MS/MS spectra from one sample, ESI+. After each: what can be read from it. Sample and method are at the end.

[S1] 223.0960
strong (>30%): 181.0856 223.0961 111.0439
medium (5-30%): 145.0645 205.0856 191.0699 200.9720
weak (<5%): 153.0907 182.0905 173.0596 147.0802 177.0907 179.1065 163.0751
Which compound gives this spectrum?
C12H15O4+; most likely C12H14O4 as [M+H]+. No structure assigned. RT = 468 s.
Peak formulas, by exact mass: 111.0439 C6H7O2+ | 145.0645 C10H9O+ (C2H6O3 lost) | 147.0802 C10H11O+ (C2H4O3 lost) | 153.0907 C9H13O2+ (C3H2O2 lost) | 173.0596 C11H9O2+ (CH6O2 lost) | 177.0907 C11H13O2+ (CH2O2 lost) | 179.1065 C11H15O2+ (CO2 lost) | 181.0856 C10H13O3+ (C2H2O lost) | 191.0699 C11H11O3+ (CH4O lost) | 205.0856 C12H13O3+ (H2O lost) | 223.0961 C12H15O4+ precursor
Possible structures for C12H14O4 [M+H]+ (probability): Phomapyrone D, COc1cc(C(C)=CC(C)=O)oc(=O)c1C, p=12% | COc1cc(=O)oc(C(C)=CC(C)=O)c1C (in silico), p=4% | Chenopodolan F, COC1=C(C)OC2OC(C)=CC(C(C)=O)=C12, p=3% | COc1cc(C=C(C)C(C)=O)oc(=O)c1C (in silico), p=3% | not listed, p=78%

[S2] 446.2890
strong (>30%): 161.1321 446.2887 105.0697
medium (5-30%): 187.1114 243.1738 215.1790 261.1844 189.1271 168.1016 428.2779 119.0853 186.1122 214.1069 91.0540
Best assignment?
Ion formula C26H40NO5+; adduct and structure open. RT = 471 s.
Peak formulas, by exact mass: 91.0540 C7H7+ | 105.0697 C8H9+ | 119.0853 C9H11+ | 161.1321 C12H17+ | 168.1016 C9H14NO2+ | 186.1122 C9H16NO3+ | 187.1114 C13H15O+ | 189.1271 C13H17O+ | 214.1069 C10H16NO4+ | 215.1790 C16H23+ | 243.1738 C17H23O+ | 261.1844 C17H25O2+ | 428.2779 C26H38NO4+ (H2O lost) | 446.2887 C26H40NO5+ precursor

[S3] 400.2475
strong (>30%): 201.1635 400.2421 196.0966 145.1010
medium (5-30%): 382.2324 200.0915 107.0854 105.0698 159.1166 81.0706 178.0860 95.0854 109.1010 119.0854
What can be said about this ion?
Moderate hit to Altersetin, CC=CC=CC1C=CC2CC(C)CCC2C1(C)C(O)=C1C(=O)C(C(C)O)N=C1O; C24H33NO4 as [M+H]+. The formula is firmer than the structure. Could also be CC=CC=CC1C=CC2CC(C)CCC2C1(C)C(=O)c1c(O)[nH]c(C(C)O)c1O. Compound class: Pyrrolines. RT = 470 s.
Peak formulas, by exact mass: 81.0706 C6H9+ | 95.0854 C7H11+ | 105.0698 C8H9+ | 107.0854 C8H11+ | 109.1010 C8H13+ | 119.0854 C9H11+ | 145.1010 C11H13+ | 159.1166 C12H15+ | 178.0860 C10H12NO2+ | 196.0966 C10H14NO3+ | 201.1635 C15H21+

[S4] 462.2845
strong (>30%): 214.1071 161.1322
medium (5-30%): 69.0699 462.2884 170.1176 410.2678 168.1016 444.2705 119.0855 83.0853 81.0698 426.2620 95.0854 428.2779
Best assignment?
Ion formula C26H40NO6+; adduct and structure open. RT = 471 s.
Peak formulas, by exact mass: 69.0699 C5H9+ | 81.0698 C6H9+ | 83.0853 C6H11+ | 95.0854 C7H11+ | 119.0855 C9H11+ | 161.1322 C12H17+ | 168.1016 C9H14NO2+ | 170.1176 C9H16NO2+ | 214.1071 C10H16NO4+ | 426.2620 C26H36NO4+ (2 H2O lost) | 462.2884 C26H40NO6+ precursor

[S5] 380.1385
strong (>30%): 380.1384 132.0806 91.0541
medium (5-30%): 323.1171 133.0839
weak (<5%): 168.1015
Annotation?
Ion formula C24H18N3O2+; adduct and structure open. Likely class: Pyrimidodiazepines. RT = 467 s.
Peak formulas, by exact mass: 91.0541 C7H7+ | 132.0806 C9H10N+ | 323.1171 C22H15N2O+ (C2H3NO lost) | 380.1384 C24H18N3O2+ precursor

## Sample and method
Source: Alternaria
Instrument: Q Exactive
Run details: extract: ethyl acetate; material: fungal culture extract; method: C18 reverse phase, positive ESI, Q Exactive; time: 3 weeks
Project: Chemical and Genetic Fungal Diversity
MassIVE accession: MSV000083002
